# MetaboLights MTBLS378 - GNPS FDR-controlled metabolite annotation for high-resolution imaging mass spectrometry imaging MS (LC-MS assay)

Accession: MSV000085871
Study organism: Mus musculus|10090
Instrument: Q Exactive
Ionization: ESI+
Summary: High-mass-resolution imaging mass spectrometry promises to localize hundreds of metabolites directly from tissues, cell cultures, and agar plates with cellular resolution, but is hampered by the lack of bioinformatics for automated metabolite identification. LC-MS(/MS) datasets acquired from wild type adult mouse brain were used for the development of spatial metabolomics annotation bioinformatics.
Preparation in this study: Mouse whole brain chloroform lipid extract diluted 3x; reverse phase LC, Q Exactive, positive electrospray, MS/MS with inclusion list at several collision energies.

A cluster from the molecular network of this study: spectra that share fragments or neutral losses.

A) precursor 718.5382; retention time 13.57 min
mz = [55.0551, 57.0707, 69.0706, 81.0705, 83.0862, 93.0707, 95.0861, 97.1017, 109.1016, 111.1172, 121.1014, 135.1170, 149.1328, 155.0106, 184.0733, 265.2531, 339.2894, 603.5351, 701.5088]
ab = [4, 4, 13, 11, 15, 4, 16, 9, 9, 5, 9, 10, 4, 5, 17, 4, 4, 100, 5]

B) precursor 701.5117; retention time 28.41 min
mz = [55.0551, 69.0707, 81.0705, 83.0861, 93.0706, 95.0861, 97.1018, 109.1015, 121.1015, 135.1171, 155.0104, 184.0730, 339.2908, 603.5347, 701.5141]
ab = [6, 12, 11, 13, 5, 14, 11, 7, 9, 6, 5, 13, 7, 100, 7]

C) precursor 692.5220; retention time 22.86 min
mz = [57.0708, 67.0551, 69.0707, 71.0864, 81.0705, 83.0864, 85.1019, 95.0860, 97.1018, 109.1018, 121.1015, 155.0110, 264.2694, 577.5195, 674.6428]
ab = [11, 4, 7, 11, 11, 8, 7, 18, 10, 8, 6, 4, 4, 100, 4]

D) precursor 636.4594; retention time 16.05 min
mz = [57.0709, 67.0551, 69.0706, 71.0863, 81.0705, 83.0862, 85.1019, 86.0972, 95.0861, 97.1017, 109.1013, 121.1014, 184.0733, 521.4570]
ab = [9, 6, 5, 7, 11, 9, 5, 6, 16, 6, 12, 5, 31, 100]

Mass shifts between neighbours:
B to A: +17.0265, +H3N
D to A: +82.0788, +C6H10
C to A: +26.0162, +C2H2

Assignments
B: Ion C39H74O8P+, likely [M+H]+ of C39H73O8P; structure open. Confidence 0.98.
A: Composition C39H77NO8P+; not identified further.
D: Composition C33H67NO8P+; not identified further. Confidence 1.00.
C: Composition C37H75NO8P+; not identified further.
